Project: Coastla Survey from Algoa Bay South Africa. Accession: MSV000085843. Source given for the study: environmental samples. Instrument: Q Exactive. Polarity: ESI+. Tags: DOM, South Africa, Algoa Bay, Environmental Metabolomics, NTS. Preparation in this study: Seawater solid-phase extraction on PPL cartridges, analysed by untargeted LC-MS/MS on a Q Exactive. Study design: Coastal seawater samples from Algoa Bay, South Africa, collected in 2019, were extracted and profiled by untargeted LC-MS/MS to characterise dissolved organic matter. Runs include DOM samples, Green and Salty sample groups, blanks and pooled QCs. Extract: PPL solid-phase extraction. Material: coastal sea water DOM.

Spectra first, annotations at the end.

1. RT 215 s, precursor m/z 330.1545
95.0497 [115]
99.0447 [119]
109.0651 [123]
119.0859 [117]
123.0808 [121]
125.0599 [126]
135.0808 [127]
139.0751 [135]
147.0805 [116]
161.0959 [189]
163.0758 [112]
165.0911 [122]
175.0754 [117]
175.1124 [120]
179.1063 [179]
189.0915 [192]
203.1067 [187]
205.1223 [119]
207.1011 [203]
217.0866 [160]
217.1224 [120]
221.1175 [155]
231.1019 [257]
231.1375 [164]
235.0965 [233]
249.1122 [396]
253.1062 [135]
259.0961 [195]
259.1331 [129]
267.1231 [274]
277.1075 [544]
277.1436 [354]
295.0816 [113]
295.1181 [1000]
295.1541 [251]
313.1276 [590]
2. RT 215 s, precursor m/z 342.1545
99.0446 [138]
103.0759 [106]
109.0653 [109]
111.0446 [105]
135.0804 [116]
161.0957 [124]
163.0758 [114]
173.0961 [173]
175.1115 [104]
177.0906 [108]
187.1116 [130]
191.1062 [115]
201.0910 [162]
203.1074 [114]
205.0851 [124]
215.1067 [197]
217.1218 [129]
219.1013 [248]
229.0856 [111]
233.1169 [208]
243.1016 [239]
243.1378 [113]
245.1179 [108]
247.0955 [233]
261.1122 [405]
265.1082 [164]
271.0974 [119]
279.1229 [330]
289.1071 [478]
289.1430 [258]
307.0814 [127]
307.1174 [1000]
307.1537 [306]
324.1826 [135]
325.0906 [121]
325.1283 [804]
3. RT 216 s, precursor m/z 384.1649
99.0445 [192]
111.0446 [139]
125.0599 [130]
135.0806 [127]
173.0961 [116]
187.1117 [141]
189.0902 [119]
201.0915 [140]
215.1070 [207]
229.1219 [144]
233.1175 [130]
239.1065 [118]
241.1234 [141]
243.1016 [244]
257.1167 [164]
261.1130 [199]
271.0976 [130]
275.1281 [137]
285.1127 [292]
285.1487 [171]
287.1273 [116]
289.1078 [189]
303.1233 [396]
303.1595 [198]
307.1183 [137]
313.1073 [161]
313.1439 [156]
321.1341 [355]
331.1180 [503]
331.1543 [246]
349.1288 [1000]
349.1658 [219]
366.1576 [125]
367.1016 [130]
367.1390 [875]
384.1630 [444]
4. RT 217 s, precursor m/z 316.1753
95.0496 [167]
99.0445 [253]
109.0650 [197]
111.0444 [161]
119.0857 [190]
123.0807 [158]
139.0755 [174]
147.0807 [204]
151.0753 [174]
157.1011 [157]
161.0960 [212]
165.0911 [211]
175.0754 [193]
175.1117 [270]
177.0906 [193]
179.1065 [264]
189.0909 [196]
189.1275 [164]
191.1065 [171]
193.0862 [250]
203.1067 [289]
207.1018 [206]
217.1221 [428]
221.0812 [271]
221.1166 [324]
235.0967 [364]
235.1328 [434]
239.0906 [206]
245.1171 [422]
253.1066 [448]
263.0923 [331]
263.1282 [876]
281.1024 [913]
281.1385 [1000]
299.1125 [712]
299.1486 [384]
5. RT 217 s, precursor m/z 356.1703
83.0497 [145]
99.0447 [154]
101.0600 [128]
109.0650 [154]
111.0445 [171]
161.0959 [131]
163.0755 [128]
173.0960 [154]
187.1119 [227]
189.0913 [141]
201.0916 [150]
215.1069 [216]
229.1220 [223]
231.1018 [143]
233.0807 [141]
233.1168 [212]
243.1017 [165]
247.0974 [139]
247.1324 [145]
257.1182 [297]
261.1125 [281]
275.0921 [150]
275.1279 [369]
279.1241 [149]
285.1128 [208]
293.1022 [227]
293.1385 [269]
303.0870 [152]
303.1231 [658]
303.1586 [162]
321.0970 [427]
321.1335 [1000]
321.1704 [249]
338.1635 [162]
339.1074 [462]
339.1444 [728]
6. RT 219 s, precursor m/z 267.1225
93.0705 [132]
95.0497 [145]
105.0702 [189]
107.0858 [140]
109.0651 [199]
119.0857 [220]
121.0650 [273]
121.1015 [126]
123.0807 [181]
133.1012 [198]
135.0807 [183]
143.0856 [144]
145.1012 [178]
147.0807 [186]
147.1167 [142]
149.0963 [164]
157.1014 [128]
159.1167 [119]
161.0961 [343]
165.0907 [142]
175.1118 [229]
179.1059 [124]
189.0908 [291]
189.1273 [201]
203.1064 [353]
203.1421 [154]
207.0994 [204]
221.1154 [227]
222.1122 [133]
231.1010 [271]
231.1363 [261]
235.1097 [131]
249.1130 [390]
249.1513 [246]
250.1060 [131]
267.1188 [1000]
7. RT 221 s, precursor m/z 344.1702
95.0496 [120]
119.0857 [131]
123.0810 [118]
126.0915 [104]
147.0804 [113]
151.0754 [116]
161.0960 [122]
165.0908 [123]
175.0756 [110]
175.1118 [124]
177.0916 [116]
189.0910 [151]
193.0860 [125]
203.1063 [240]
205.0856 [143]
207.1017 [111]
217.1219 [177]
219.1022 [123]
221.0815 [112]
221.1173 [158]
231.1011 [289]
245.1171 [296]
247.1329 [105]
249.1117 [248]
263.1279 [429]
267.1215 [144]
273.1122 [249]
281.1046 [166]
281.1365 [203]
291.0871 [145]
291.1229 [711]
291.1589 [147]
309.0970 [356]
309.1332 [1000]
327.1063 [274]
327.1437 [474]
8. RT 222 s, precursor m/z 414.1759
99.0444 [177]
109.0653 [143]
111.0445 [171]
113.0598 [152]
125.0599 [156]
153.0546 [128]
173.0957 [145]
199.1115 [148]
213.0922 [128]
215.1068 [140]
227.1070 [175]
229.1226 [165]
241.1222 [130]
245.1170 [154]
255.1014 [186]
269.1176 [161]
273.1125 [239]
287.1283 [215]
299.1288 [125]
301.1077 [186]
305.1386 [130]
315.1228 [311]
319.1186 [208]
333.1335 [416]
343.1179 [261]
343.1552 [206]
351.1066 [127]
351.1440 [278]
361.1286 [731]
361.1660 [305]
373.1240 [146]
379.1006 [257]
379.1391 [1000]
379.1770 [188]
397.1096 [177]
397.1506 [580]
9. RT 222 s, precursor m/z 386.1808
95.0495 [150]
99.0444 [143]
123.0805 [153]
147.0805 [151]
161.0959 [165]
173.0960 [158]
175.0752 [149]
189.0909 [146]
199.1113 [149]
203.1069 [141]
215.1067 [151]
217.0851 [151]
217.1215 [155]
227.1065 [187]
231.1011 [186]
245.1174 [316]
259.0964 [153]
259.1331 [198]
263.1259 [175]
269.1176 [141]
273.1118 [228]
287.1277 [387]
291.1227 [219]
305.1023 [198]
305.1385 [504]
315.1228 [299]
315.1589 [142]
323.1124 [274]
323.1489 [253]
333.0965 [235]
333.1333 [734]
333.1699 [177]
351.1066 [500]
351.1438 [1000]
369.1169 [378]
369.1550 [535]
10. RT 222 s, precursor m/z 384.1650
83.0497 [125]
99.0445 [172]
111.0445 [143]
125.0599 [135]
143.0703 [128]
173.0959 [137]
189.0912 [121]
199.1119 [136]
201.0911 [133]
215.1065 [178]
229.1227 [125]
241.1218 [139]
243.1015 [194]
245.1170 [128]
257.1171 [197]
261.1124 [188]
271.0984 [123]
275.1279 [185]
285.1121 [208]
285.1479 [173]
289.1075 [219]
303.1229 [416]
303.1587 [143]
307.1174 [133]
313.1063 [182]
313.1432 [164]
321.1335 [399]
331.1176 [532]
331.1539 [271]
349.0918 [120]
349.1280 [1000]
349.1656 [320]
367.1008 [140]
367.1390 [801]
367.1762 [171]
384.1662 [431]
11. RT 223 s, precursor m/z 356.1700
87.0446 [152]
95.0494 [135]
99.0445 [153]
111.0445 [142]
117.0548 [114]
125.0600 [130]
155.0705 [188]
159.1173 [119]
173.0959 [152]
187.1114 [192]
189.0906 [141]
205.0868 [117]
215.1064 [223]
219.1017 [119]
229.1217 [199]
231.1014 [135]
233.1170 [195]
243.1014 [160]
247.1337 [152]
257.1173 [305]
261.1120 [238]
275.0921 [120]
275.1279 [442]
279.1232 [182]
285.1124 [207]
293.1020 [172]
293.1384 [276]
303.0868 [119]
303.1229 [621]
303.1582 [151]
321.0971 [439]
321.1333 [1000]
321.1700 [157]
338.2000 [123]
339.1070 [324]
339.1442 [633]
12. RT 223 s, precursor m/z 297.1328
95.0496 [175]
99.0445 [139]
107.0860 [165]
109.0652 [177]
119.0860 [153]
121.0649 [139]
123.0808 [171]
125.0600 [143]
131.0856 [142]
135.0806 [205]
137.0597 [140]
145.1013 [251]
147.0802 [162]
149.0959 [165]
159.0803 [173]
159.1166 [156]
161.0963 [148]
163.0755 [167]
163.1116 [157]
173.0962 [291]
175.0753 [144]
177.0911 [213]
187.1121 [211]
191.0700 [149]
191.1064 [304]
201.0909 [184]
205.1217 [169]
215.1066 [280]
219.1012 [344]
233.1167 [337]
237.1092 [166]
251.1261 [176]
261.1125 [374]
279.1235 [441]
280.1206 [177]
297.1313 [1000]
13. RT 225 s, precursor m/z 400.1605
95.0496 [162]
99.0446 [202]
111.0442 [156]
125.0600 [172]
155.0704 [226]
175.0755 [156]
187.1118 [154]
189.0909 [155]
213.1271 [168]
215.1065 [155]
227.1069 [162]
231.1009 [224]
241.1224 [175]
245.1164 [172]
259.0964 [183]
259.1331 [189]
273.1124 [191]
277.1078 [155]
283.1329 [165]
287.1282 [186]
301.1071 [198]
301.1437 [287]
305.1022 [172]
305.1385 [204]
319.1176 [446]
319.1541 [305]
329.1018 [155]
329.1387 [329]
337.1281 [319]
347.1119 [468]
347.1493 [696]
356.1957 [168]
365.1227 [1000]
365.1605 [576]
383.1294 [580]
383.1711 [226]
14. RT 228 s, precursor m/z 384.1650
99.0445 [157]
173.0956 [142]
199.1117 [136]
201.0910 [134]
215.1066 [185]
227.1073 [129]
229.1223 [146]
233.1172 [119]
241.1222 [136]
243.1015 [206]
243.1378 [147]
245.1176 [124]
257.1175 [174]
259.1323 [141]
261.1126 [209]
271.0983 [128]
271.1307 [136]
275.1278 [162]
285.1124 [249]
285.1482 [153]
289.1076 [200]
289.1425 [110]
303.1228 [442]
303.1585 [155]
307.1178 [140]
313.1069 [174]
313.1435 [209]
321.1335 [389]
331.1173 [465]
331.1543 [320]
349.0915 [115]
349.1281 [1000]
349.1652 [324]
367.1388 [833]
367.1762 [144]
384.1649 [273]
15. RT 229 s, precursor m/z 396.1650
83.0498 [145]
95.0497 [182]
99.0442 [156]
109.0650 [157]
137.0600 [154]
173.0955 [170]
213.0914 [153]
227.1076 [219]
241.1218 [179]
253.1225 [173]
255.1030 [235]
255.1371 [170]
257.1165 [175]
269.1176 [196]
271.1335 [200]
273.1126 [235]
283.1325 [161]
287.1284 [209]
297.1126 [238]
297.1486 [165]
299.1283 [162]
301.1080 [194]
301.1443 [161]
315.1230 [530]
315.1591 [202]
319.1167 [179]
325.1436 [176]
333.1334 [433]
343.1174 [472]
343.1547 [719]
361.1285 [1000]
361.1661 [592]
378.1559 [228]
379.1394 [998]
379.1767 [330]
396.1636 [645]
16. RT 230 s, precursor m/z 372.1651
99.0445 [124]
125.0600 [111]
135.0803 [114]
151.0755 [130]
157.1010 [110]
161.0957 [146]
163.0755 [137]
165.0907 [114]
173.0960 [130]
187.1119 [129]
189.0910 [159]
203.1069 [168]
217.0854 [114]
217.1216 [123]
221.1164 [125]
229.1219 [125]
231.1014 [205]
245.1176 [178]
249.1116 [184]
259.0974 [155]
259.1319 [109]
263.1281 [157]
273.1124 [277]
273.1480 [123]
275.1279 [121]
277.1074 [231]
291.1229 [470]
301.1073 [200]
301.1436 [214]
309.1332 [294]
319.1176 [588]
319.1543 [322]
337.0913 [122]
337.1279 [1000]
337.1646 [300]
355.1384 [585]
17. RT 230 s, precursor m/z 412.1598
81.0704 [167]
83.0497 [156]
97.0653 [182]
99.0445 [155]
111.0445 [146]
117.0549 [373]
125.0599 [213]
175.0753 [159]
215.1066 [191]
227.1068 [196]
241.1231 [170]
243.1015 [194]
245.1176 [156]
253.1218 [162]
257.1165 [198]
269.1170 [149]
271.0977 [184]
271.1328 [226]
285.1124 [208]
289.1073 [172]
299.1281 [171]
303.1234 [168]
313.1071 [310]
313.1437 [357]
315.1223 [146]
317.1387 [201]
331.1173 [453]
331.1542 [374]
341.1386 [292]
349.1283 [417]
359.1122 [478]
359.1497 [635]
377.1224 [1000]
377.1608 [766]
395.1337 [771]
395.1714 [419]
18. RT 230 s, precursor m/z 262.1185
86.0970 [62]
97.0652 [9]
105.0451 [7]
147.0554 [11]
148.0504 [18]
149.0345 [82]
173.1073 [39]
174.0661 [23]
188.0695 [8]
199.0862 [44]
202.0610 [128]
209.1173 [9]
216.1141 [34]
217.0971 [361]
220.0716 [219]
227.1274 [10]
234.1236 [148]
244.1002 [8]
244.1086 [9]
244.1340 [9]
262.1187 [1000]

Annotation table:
1 (330.1545): C15H24NO7+; most likely C15H20O7 as [M+NH4]+. No structure assigned. Estimated probability 0.97.
Assigned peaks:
  95.0497 C6H7O+
  99.0447 C5H7O2+
  109.0651 C7H9O+
  119.0859 C9H11+
  125.0599 C7H9O2+
  139.0751 C8H11O2+ (loss of C7H13NO5)
  147.0805 C10H11O+ (loss of C5H13NO6)
  163.0758 C10H11O2+ (loss of C5H13NO5)
  165.0911 C10H13O2+ (loss of C5H11NO5)
  175.0754 C11H11O2+ (loss of C4H13NO5)
  179.1063 C11H15O2+ (loss of C4H9NO5)
  189.0915 C12H13O2+ (loss of C3H11NO5)
  203.1067 C13H15O2+ (loss of C2H9NO5)
  205.1223 C13H17O2+ (loss of C2H7NO5)
  207.1011 C12H15O3+ (loss of C3H9NO4)
  217.0866 C13H13O3+ (loss of C2H11NO4)
  217.1224 C14H17O2+ (loss of CH7NO5)
  221.1175 C13H17O3+ (loss of C2H7NO4)
  231.1019 C14H15O3+ (loss of CH9NO4)
  235.0965 C13H15O4+ (loss of C2H9NO3)
  249.1122 C14H17O4+ (loss of CH7NO3)
  253.1062 C13H17O5+ (loss of C2H7NO2)
  259.0961 C15H15O4+ (loss of H9NO3)
  267.1231 C14H19O5+ (loss of CH5NO2)
  277.1075 C15H17O5+ (loss of 2 H2O + NH3)
  295.1181 C15H19O6+ (loss of H2O + NH3)
  313.1276 C15H21O7+ (loss of NH3)
2 (342.1545): C16H24NO7+; most likely C16H20O7 as [M+NH4]+. No structure assigned.
Assigned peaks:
  99.0446 C5H7O2+
  103.0759 C5H11O2+
  109.0653 C7H9O+
  111.0446 C6H7O2+
  163.0758 C10H11O2+ (loss of C6H13NO5)
  177.0906 C11H13O2+ (loss of C5H11NO5)
  191.1062 C12H15O2+ (loss of C4H9NO5)
  201.0910 C13H13O2+ (loss of C3H11NO5)
  203.1074 C13H15O2+ (loss of C3H9NO5)
  205.0851 C12H13O3+ (loss of C4H11NO4)
  215.1067 C14H15O2+ (loss of C2H9NO5)
  217.1218 C14H17O2+ (loss of C2H7NO5)
  219.1013 C13H15O3+ (loss of C3H9NO4)
  229.0856 C14H13O3+ (loss of C2H11NO4)
  233.1169 C14H17O3+ (loss of C2H7NO4)
  243.1016 C15H15O3+ (loss of CH9NO4)
  245.1179 C15H17O3+ (loss of CH7NO4)
  247.0955 C14H15O4+ (loss of C2H9NO3)
  261.1122 C15H17O4+ (loss of CH7NO3)
  271.0974 C16H15O4+ (loss of H9NO3)
  279.1229 C15H19O5+ (loss of CH5NO2)
  289.1071 C16H17O5+ (loss of 2 H2O + NH3)
  307.1174 C16H19O6+ (loss of H2O + NH3)
  325.1283 C16H21O7+ (loss of NH3)
3 (384.1649): The ion is C18H26NO8+.
Assigned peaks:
  99.0445 C5H7O2+
  111.0446 C6H7O2+
  125.0599 C7H9O2+
  189.0902 C12H13O2+ (loss of C6H13NO6)
  201.0915 C13H13O2+ (loss of C5H13NO6)
  215.1070 C14H15O2+ (loss of C4H11NO6)
  229.1219 C15H17O2+ (loss of C3H9NO6)
  233.1175 C14H17O3+ (loss of C4H9NO5)
  239.1065 C16H15O2+ (loss of C2H11NO6)
  243.1016 C15H15O3+ (loss of C3H11NO5)
  257.1167 C16H17O3+ (loss of C2H9NO5)
  261.1130 C15H17O4+ (loss of C3H9NO4)
  275.1281 C16H19O4+ (loss of C2H7NO4)
  285.1127 C17H17O4+ (loss of CH9NO4)
  287.1273 C17H19O4+ (loss of CH7NO4)
  289.1078 C16H17O5+ (loss of C2H9NO3)
  303.1233 C17H19O5+ (loss of CH7NO3)
  307.1183 C16H19O6+ (loss of C2H7NO2)
  313.1073 C18H17O5+ (loss of H9NO3)
  321.1341 C17H21O6+ (loss of CH5NO2)
  331.1180 C18H19O6+ (loss of 2 H2O + NH3)
  349.1288 C18H21O7+ (loss of H2O + NH3)
  367.1390 C18H23O8+ (loss of NH3)
  384.1630 precursor
4 (316.1753): C15H26NO6+; most likely C15H22O6 as [M+NH4]+. No structure assigned. Estimated probability 0.98.
Assigned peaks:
  95.0496 C6H7O+
  99.0445 C5H7O2+
  109.0650 C7H9O+
  111.0444 C6H7O2+
  119.0857 C9H11+ (loss of C6H15NO6)
  139.0755 C8H11O2+ (loss of C7H15NO4)
  147.0807 C10H11O+ (loss of C5H15NO5)
  151.0753 C9H11O2+ (loss of C6H15NO4)
  165.0911 C10H13O2+ (loss of C5H13NO4)
  179.1065 C11H15O2+ (loss of C4H11NO4)
  189.0909 C12H13O2+ (loss of C3H13NO4)
  189.1275 C13H17O+ (loss of C2H9NO5)
  191.1065 C12H15O2+ (loss of C3H11NO4)
  203.1067 C13H15O2+ (loss of C2H11NO4)
  207.1018 C12H15O3+ (loss of C3H11NO3)
  217.1221 C14H17O2+ (loss of CH9NO4)
  221.0812 C12H13O4+ (loss of C3H13NO2)
  221.1166 C13H17O3+ (loss of C2H9NO3)
  235.0967 C13H15O4+ (loss of C2H11NO2)
  235.1328 C14H19O3+ (loss of CH7NO3)
  239.0906 C12H15O5+ (loss of C3H11NO)
  245.1171 C15H17O3+ (loss of H9NO3)
  253.1066 C13H17O5+ (loss of C2H9NO)
  263.1282 C15H19O4+ (loss of 2 H2O + NH3)
  281.1385 C15H21O5+ (loss of H2O + NH3)
  299.1486 C15H23O6+ (loss of NH3)
5 (356.1703): Not annotated.
6 (267.1225): No confident match or formula.
7 (344.1702): The ion is C16H26NO7+. Estimated probability 1.00.
Assigned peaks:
  95.0496 C6H7O+
  119.0857 C9H11+
  147.0804 C10H11O+ (loss of C6H15NO6)
  151.0754 C9H11O2+ (loss of C7H15NO5)
  165.0908 C10H13O2+ (loss of C6H13NO5)
  175.0756 C11H11O2+ (loss of C5H15NO5)
  177.0916 C11H13O2+ (loss of C5H13NO5)
  189.0910 C12H13O2+ (loss of C4H13NO5)
  193.0860 C11H13O3+ (loss of C5H13NO4)
  203.1063 C13H15O2+ (loss of C3H11NO5)
  207.1017 C12H15O3+ (loss of C4H11NO4)
  217.1219 C14H17O2+ (loss of C2H9NO5)
  219.1022 C13H15O3+ (loss of C3H11NO4)
  221.1173 C13H17O3+ (loss of C3H9NO4)
  231.1011 C14H15O3+ (loss of C2H11NO4)
  245.1171 C15H17O3+ (loss of CH9NO4)
  247.1329 C15H19O3+ (loss of CH7NO4)
  249.1117 C14H17O4+ (loss of C2H9NO3)
  263.1279 C15H19O4+ (loss of CH7NO3)
  273.1122 C16H17O4+ (loss of H9NO3)
  291.1229 C16H19O5+ (loss of 2 H2O + NH3)
  309.1332 C16H21O6+ (loss of H2O + NH3)
  327.1437 C16H23O7+ (loss of NH3)
8 (414.1759): C19H28NO9+; most likely C19H24O9 as [M+NH4]+. No structure assigned.
Assigned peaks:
  99.0444 C5H7O2+
  109.0653 C7H9O+
  111.0445 C6H7O2+
  113.0598 C6H9O2+
  125.0599 C7H9O2+
  153.0546 C8H9O3+
  199.1115 C14H15O+
  215.1068 C14H15O2+ (loss of C5H13NO7)
  227.1070 C15H15O2+ (loss of C4H13NO7)
  229.1226 C15H17O2+ (loss of C4H11NO7)
  241.1222 C16H17O2+ (loss of C3H11NO7)
  245.1170 C15H17O3+ (loss of C4H11NO6)
  255.1014 C16H15O3+ (loss of C3H13NO6)
  269.1176 C17H17O3+ (loss of C2H11NO6)
  273.1125 C16H17O4+ (loss of C3H11NO5)
  287.1283 C17H19O4+ (loss of C2H9NO5)
  299.1288 C18H19O4+ (loss of CH9NO5)
  301.1077 C17H17O5+ (loss of C2H11NO4)
  305.1386 C17H21O5+ (loss of C2H7NO4)
  315.1228 C18H19O5+ (loss of CH9NO4)
  319.1186 C17H19O6+ (loss of C2H9NO3)
  333.1335 C18H21O6+ (loss of CH7NO3)
  343.1179 C19H19O6+ (loss of H9NO3)
  351.1066 C17H19O8+ (loss of C2H9NO)
  351.1440 C18H23O7+ (loss of CH5NO2)
  361.1286 C19H21O7+ (loss of 2 H2O + NH3)
  379.1391 C19H23O8+ (loss of H2O + NH3)
9 (386.1808): C18H28NO8+; most likely C18H24O8 as [M+NH4]+. No structure assigned. Estimated probability 0.97.
Assigned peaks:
  95.0495 C6H7O+
  99.0444 C5H7O2+
  147.0805 C10H11O+
  175.0752 C11H11O2+
  189.0909 C12H13O2+ (loss of C6H15NO6)
  199.1113 C14H15O+ (loss of C4H13NO7)
  203.1069 C13H15O2+ (loss of C5H13NO6)
  217.1215 C14H17O2+ (loss of C4H11NO6)
  227.1065 C15H15O2+ (loss of C3H13NO6)
  245.1174 C15H17O3+ (loss of C3H11NO5)
  259.0964 C15H15O4+ (loss of C3H13NO4)
  259.1331 C16H19O3+ (loss of C2H9NO5)
  269.1176 C17H17O3+ (loss of CH11NO5)
  273.1118 C16H17O4+ (loss of C2H11NO4)
  287.1277 C17H19O4+ (loss of CH9NO4)
  291.1227 C16H19O5+ (loss of C2H9NO3)
  305.1023 C16H17O6+ (loss of C2H11NO2)
  305.1385 C17H21O5+ (loss of CH7NO3)
  315.1228 C18H19O5+ (loss of H9NO3)
  323.1124 C16H19O7+ (loss of C2H9NO)
  323.1489 C17H23O6+ (loss of CH5NO2)
  333.1333 C18H21O6+ (loss of 2 H2O + NH3)
  351.1438 C18H23O7+ (loss of H2O + NH3)
  369.1550 C18H25O8+ (loss of NH3)
10 (384.1650): The ion is C18H26NO8+. Estimated probability 1.00.
Assigned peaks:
  83.0497 C5H7O+
  99.0445 C5H7O2+
  111.0445 C6H7O2+
  125.0599 C7H9O2+
  143.0703 C7H11O3+
  189.0912 C12H13O2+ (loss of C6H13NO6)
  199.1119 C14H15O+ (loss of C4H11NO7)
  201.0911 C13H13O2+ (loss of C5H13NO6)
  215.1065 C14H15O2+ (loss of C4H11NO6)
  229.1227 C15H17O2+ (loss of C3H9NO6)
  241.1218 C16H17O2+ (loss of C2H9NO6)
  243.1015 C15H15O3+ (loss of C3H11NO5)
  245.1170 C15H17O3+ (loss of C3H9NO5)
  257.1171 C16H17O3+ (loss of C2H9NO5)
  261.1124 C15H17O4+ (loss of C3H9NO4)
  275.1279 C16H19O4+ (loss of C2H7NO4)
  285.1121 C17H17O4+ (loss of CH9NO4)
  289.1075 C16H17O5+ (loss of C2H9NO3)
  303.1229 C17H19O5+ (loss of CH7NO3)
  307.1174 C16H19O6+ (loss of C2H7NO2)
  313.1063 C18H17O5+ (loss of H9NO3)
  321.1335 C17H21O6+ (loss of CH5NO2)
  331.1176 C18H19O6+ (loss of 2 H2O + NH3)
  349.1280 C18H21O7+ (loss of H2O + NH3)
  367.1390 C18H23O8+ (loss of NH3)
  384.1662 precursor
11 (356.1700): C17H26NO7+; most likely C17H22O7 as [M+NH4]+. No structure assigned. Estimated probability 0.99.
Assigned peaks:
  87.0446 C4H7O2+
  95.0494 C6H7O+
  99.0445 C5H7O2+
  111.0445 C6H7O2+
  117.0548 C5H9O3+
  125.0600 C7H9O2+
  155.0705 C8H11O3+
  189.0906 C12H13O2+ (loss of C5H13NO5)
  205.0868 C12H13O3+ (loss of C5H13NO4)
  215.1064 C14H15O2+ (loss of C3H11NO5)
  219.1017 C13H15O3+ (loss of C4H11NO4)
  229.1217 C15H17O2+ (loss of C2H9NO5)
  231.1014 C14H15O3+ (loss of C3H11NO4)
  233.1170 C14H17O3+ (loss of C3H9NO4)
  243.1014 C15H15O3+ (loss of C2H11NO4)
  247.1337 C15H19O3+ (loss of C2H7NO4)
  257.1173 C16H17O3+ (loss of CH9NO4)
  261.1120 C15H17O4+ (loss of C2H9NO3)
  275.0921 C15H15O5+ (loss of C2H11NO2)
  275.1279 C16H19O4+ (loss of CH7NO3)
  279.1232 C15H19O5+ (loss of C2H7NO2)
  285.1124 C17H17O4+ (loss of H9NO3)
  293.1020 C15H17O6+ (loss of C2H9NO)
  293.1384 C16H21O5+ (loss of CH5NO2)
  303.1229 C17H19O5+ (loss of 2 H2O + NH3)
  321.1333 C17H21O6+ (loss of H2O + NH3)
  339.1442 C17H23O7+ (loss of NH3)
12 (297.1328): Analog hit: artemisinin | CC1CCC2C(C)C(=O)OC3OC4(C)CCC1C32OO4 | [M+H-H2O]+ | delta +31.9898 | +O2. That gives C15H21O6+. Treat the relationship as a lead only.
Assigned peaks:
  95.0496 C6H7O+
  99.0445 C5H7O2+ (loss of C10H14O4)
  107.0860 C8H11+ (loss of C7H10O6)
  109.0652 C7H9O+ (loss of C8H12O5)
  119.0860 C9H11+ (loss of C6H10O6)
  121.0649 C8H9O+ (loss of C7H12O5)
  125.0600 C7H9O2+ (loss of C8H12O4)
  131.0856 C10H11+ (loss of C5H10O6)
  137.0597 C8H9O2+ (loss of C7H12O4)
  147.0802 C10H11O+ (loss of C5H10O5)
  159.0803 C11H11O+ (loss of C4H10O5)
  163.0755 C10H11O2+ (loss of C5H10O4)
  163.1116 C11H15O+ (loss of C4H6O5)
  175.0753 C11H11O2+ (loss of C4H10O4)
  177.0911 C11H13O2+ (loss of C4H8O4)
  191.0700 C11H11O3+ (loss of C4H10O3)
  191.1064 C12H15O2+ (loss of C3H6O4)
  205.1217 C13H17O2+ (loss of C2H4O4)
  215.1066 C14H15O2+ (loss of CH6O4)
  219.1012 C13H15O3+ (loss of C2H6O3)
  233.1167 C14H17O3+ (loss of CH2O2 + H2O)
  261.1125 C15H17O4+ (loss of 2 H2O)
  279.1235 C15H19O5+ (loss of H2O)
  297.1313 precursor
13 (400.1605): C18H26NO9+; most likely C18H22O9 as [M+NH4]+. No structure assigned.
Assigned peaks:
  95.0496 C6H7O+
  99.0446 C5H7O2+
  111.0442 C6H7O2+
  125.0600 C7H9O2+
  155.0704 C8H11O3+
  175.0755 C11H11O2+
  189.0909 C12H13O2+
  213.1271 C15H17O+ (loss of C3H9NO8)
  215.1065 C14H15O2+ (loss of C4H11NO7)
  227.1069 C15H15O2+ (loss of C3H11NO7)
  231.1009 C14H15O3+ (loss of C4H11NO6)
  241.1224 C16H17O2+ (loss of C2H9NO7)
  245.1164 C15H17O3+ (loss of C3H9NO6)
  259.0964 C15H15O4+ (loss of C3H11NO5)
  259.1331 C16H19O3+ (loss of C2H7NO6)
  273.1124 C16H17O4+ (loss of C2H9NO5)
  277.1078 C15H17O5+ (loss of C3H9NO4)
  287.1282 C17H19O4+ (loss of CH7NO5)
  301.1071 C17H17O5+ (loss of CH9NO4)
  305.1022 C16H17O6+ (loss of C2H9NO3)
  305.1385 C17H21O5+ (loss of CH5NO4)
  319.1176 C17H19O6+ (loss of CH7NO3)
  329.1018 C18H17O6+ (loss of H9NO3)
  337.1281 C17H21O7+ (loss of CH5NO2)
  347.1119 C18H19O7+ (loss of 2 H2O + NH3)
  365.1227 C18H21O8+ (loss of H2O + NH3)
14 (384.1650): C18H26NO8+; most likely C18H22O8 as [M+NH4]+. No structure assigned.
Assigned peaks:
  99.0445 C5H7O2+
  199.1117 C14H15O+ (loss of C4H11NO7)
  201.0910 C13H13O2+ (loss of C5H13NO6)
  215.1066 C14H15O2+ (loss of C4H11NO6)
  227.1073 C15H15O2+ (loss of C3H11NO6)
  229.1223 C15H17O2+ (loss of C3H9NO6)
  233.1172 C14H17O3+ (loss of C4H9NO5)
  241.1222 C16H17O2+ (loss of C2H9NO6)
  243.1015 C15H15O3+ (loss of C3H11NO5)
  243.1378 C16H19O2+ (loss of C2H7NO6)
  245.1176 C15H17O3+ (loss of C3H9NO5)
  257.1175 C16H17O3+ (loss of C2H9NO5)
  259.1323 C16H19O3+ (loss of C2H7NO5)
  261.1126 C15H17O4+ (loss of C3H9NO4)
  275.1278 C16H19O4+ (loss of C2H7NO4)
  285.1124 C17H17O4+ (loss of CH9NO4)
  289.1076 C16H17O5+ (loss of C2H9NO3)
  289.1425 C17H21O4+ (loss of CH5NO4)
  303.1228 C17H19O5+ (loss of CH7NO3)
  307.1178 C16H19O6+ (loss of C2H7NO2)
  313.1069 C18H17O5+ (loss of H9NO3)
  321.1335 C17H21O6+ (loss of CH5NO2)
  331.1173 C18H19O6+ (loss of 2 H2O + NH3)
  349.1281 C18H21O7+ (loss of H2O + NH3)
  367.1388 C18H23O8+ (loss of NH3)
  384.1649 precursor
15 (396.1650): C19H26NO8+; most likely C19H22O8 as [M+NH4]+. No structure assigned.
Assigned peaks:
  83.0498 C5H7O+
  95.0497 C6H7O+
  99.0442 C5H7O2+
  109.0650 C7H9O+
  137.0600 C8H9O2+
  213.0914 C14H13O2+ (loss of C5H13NO6)
  227.1076 C15H15O2+ (loss of C4H11NO6)
  241.1218 C16H17O2+ (loss of C3H9NO6)
  253.1225 C17H17O2+ (loss of C2H9NO6)
  255.1371 C17H19O2+ (loss of C2H7NO6)
  257.1165 C16H17O3+ (loss of C3H9NO5)
  269.1176 C17H17O3+ (loss of C2H9NO5)
  271.1335 C17H19O3+ (loss of C2H7NO5)
  273.1126 C16H17O4+ (loss of C3H9NO4)
  283.1325 C18H19O3+ (loss of CH7NO5)
  287.1284 C17H19O4+ (loss of C2H7NO4)
  297.1126 C18H17O4+ (loss of CH9NO4)
  299.1283 C18H19O4+ (loss of CH7NO4)
  301.1080 C17H17O5+ (loss of C2H9NO3)
  301.1443 C18H21O4+ (loss of CH5NO4)
  315.1230 C18H19O5+ (loss of CH7NO3)
  319.1167 C17H19O6+ (loss of C2H7NO2)
  333.1334 C18H21O6+ (loss of CH5NO2)
  343.1174 C19H19O6+ (loss of 2 H2O + NH3)
  361.1285 C19H21O7+ (loss of H2O + NH3)
  379.1394 C19H23O8+ (loss of NH3)
  396.1636 precursor
16 (372.1651): C17H26NO8+; most likely C17H22O8 as [M+NH4]+. No structure assigned.
Assigned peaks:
  99.0445 C5H7O2+
  125.0600 C7H9O2+
  151.0755 C9H11O2+
  163.0755 C10H11O2+
  165.0907 C10H13O2+
  189.0910 C12H13O2+ (loss of C5H13NO6)
  203.1069 C13H15O2+ (loss of C4H11NO6)
  217.1216 C14H17O2+ (loss of C3H9NO6)
  221.1164 C13H17O3+ (loss of C4H9NO5)
  229.1219 C15H17O2+ (loss of C2H9NO6)
  231.1014 C14H15O3+ (loss of C3H11NO5)
  245.1176 C15H17O3+ (loss of C2H9NO5)
  249.1116 C14H17O4+ (loss of C3H9NO4)
  259.0974 C15H15O4+ (loss of C2H11NO4)
  259.1319 C16H19O3+ (loss of CH7NO5)
  263.1281 C15H19O4+ (loss of C2H7NO4)
  273.1124 C16H17O4+ (loss of CH9NO4)
  275.1279 C16H19O4+ (loss of CH7NO4)
  277.1074 C15H17O5+ (loss of C2H9NO3)
  291.1229 C16H19O5+ (loss of CH7NO3)
  301.1073 C17H17O5+ (loss of H9NO3)
  309.1332 C16H21O6+ (loss of CH5NO2)
  319.1176 C17H19O6+ (loss of 2 H2O + NH3)
  337.1279 C17H21O7+ (loss of H2O + NH3)
  355.1384 C17H23O8+ (loss of NH3)
17 (412.1598): C19H26NO9+; most likely C19H22O9 as [M+NH4]+. No structure assigned.
Assigned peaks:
  81.0704 C6H9+
  83.0497 C5H7O+
  97.0653 C6H9O+
  99.0445 C5H7O2+
  111.0445 C6H7O2+
  117.0549 C5H9O3+
  125.0599 C7H9O2+
  175.0753 C11H11O2+
  215.1066 C14H15O2+ (loss of C5H11NO7)
  227.1068 C15H15O2+ (loss of C4H11NO7)
  241.1231 C16H17O2+ (loss of C3H9NO7)
  243.1015 C15H15O3+ (loss of C4H11NO6)
  245.1176 C15H17O3+ (loss of C4H9NO6)
  253.1218 C17H17O2+ (loss of C2H9NO7)
  257.1165 C16H17O3+ (loss of C3H9NO6)
  269.1170 C17H17O3+ (loss of C2H9NO6)
  271.1328 C17H19O3+ (loss of C2H7NO6)
  285.1124 C17H17O4+ (loss of C2H9NO5)
  289.1073 C16H17O5+ (loss of C3H9NO4)
  299.1281 C18H19O4+ (loss of CH7NO5)
  303.1234 C17H19O5+ (loss of C2H7NO4)
  313.1071 C18H17O5+ (loss of CH9NO4)
  315.1223 C18H19O5+ (loss of CH7NO4)
  317.1387 C18H21O5+ (loss of CH5NO4)
  331.1173 C18H19O6+ (loss of CH7NO3)
  349.1283 C18H21O7+ (loss of CH5NO2)
  359.1122 C19H19O7+ (loss of 2 H2O + NH3)
  377.1224 C19H21O8+ (loss of H2O + NH3)
  395.1337 C19H23O9+ (loss of NH3)
18 (262.1185): Putatively Imazapyr (C13H15N3O3, [M+H]+): CC(C)C1(C)N=C(c2ncccc2C(=O)O)NC1=O.
Assigned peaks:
  86.0970 C5H12N+ (loss of C8H4N2O3)
  97.0652 C6H9O+ (loss of C7H7N3O2)
  105.0451 C6H5N2+ (loss of C7H11NO3)
  147.0554 C8H7N2O+ (loss of C5H9NO2)
  148.0504 C7H6N3O+ (loss of C6H10O2)
  149.0345 C7H5N2O2+ (loss of C6H11NO)
  174.0661 C9H8N3O+ (loss of C4H8O2)
  199.0862 C12H11N2O+ (loss of CH5NO2)
  202.0610 C10H8N3O2+ (loss of C3H8O)
  216.1141 C12H14N3O+ (loss of CH2O2)
  217.0971 C12H13N2O2+ (loss of CH3NO)
  220.0716 C10H10N3O3+ (loss of C3H6)
  234.1236 C12H16N3O2+ (loss of CO)
  244.1086 C13H14N3O2+ (loss of H2O)
  262.1187 precursor
